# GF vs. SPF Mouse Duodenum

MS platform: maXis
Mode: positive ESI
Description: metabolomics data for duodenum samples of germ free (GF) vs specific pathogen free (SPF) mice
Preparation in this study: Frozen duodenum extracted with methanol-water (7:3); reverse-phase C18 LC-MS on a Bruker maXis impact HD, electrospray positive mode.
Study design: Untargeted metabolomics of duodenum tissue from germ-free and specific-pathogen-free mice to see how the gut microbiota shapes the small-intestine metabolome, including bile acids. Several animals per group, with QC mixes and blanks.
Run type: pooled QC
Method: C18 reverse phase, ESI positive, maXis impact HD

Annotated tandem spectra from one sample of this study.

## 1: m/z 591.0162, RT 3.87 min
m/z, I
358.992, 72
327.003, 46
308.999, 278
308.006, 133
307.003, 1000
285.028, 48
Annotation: The ion is C20H18Cl2N8NaO4S2+. Class: Benzene and substituted derivatives.

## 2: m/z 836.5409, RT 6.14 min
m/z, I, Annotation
697.008, 72, 
670.978, 84, 
663.052, 68, 
653.543, 162, 
652.542, 160, C39H75NO4P+
651.534, 1000, 
642.216, 70, 
628.816, 75, 
602.684, 89, 
577.503, 102, C33H69O7+
505.301, 70, 
463.224, 81, C25H36O6P+
385.301, 80, 
359.208, 75, C18H31O7+
299.191, 72, 
263.164, 72, C16H23O3+
201.171, 124, 
169.112, 82, 
159.121, 80, 
146.107, 91, 
141.072, 75, 
140.073, 84, 
137.101, 99, 
117.076, 81, 
96.096, 70, 
95.093, 70, 
88.048, 77, 
81.078, 75, 
Annotation: PS 40:6, C46H78NO10P, [M+H]+; phosphatidylserine by its class-specific fragments.

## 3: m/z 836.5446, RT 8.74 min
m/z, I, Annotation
834.603, 198, 
782.554, 118, 
655.558, 160, 
654.554, 415, 
653.547, 1000, 
652.536, 533, 
651.532, 778, 
577.526, 146, 
537.395, 98, C35H53O4+
526.308, 108, C28H47O7P+•
421.262, 138, C27H35NO3+•
385.274, 115, C25H37O3+
342.298, 117, 
341.305, 128, C21H41O3+
322.290, 88, 
319.257, 100, 
262.049, 128, 
245.236, 103, 
242.195, 109, 
227.178, 102, 
212.085, 88, 
208.005, 140, 
184.109, 104, 
184.077, 648, C12H10NO+
150.077, 91, C5H12NO4+
147.010, 89, 
121.114, 89, 
105.076, 91, 
Annotation: Level 3: PS 40:6 | C46H78NO10P | [M+H]+.

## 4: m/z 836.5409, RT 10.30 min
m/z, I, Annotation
834.680, 84, 
834.597, 206, 
782.566, 101, 
774.509, 123, C44H73NO8P+ loss of C2H6O2
655.566, 83, C43H75O4+
654.548, 321, C42H72NO4+
653.543, 634, 
652.535, 294, 
651.532, 385, 
650.510, 97, C35H73NO7P+
482.803, 94, 
421.260, 121, C24H37O6+
385.268, 84, 
342.303, 105, 
305.985, 99, 
258.164, 97, 
234.169, 90, 
208.025, 79, 
207.998, 207, 
185.105, 83, 
185.080, 192, 
184.076, 1000, 
173.082, 90, 
157.127, 123, 
133.104, 95, 
121.107, 83, 
111.126, 86, 
109.107, 95, 
Annotation: phosphatidylserine; PS 40:6; C46H78NO10P; [M+H]+.

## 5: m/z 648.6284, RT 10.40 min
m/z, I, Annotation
646.939, 102, 
646.405, 205, 
645.543, 115, 
645.284, 101, 
633.652, 101, 
631.626, 108, 
630.613, 153, 
612.618, 127, 
600.399, 101, 
527.380, 104, 
450.370, 127, 
419.249, 110, 
313.191, 101, 
305.187, 119, 
283.287, 179, 
282.324, 117, 
282.281, 417, 
269.301, 114, 
265.272, 261, 
264.268, 1000, C18H34N+
254.289, 102, 
253.268, 106, 
253.260, 114, 
252.268, 298, C17H34N+
167.082, 110, 
123.051, 117, 
105.074, 99, 
87.047, 99, 
Annotation: Cer 18:1;O2/24:1, C42H81NO3, [M+H]+; ceramide by its class-specific fragments.

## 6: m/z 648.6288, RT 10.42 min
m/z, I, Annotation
646.947, 145, 
646.439, 234, 
645.535, 125, 
645.498, 181, 
645.280, 127, 
631.613, 123, 
612.609, 125, C42H78NO+ loss of 2 H2O
421.292, 130, 
407.237, 172, 
383.177, 127, 
375.207, 138, 
283.323, 152, 
283.290, 130, 
283.267, 127, 
282.281, 170, 
282.140, 136, 
265.273, 464, 
265.191, 121, 
264.269, 1000, C18H34N+
253.266, 150, 
247.242, 121, C18H31+
235.233, 136, 
201.959, 127, 
182.159, 130, 
179.070, 127, 
151.150, 123, 
135.124, 156, 
101.079, 127, 
Annotation: ceramide; Cer 18:1;O2/24:1; C42H81NO3; [M+H]+.

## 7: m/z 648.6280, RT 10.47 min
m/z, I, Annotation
646.518, 107, 
646.478, 73, 
646.416, 76, 
645.571, 60, 
645.530, 113, 
645.247, 66, 
632.685, 62, 
631.623, 115, 
630.604, 129, 
612.607, 73, C42H78NO+ loss of 2 H2O
605.757, 58, 
507.313, 76, 
325.165, 67, 
313.968, 83, 
288.992, 72, 
282.339, 66, 
282.277, 67, 
265.271, 358, 
264.301, 65, 
264.270, 1000, C18H34N+
264.197, 60, C16H26NO2+
252.269, 100, C17H34N+
212.270, 84, 
203.123, 61, 
191.113, 81, 
165.168, 59, 
152.865, 61, 
116.075, 70, 
Annotation: Cer 18:1;O2/24:1, C42H81NO3, [M+H]+; ceramide by its class-specific fragments.
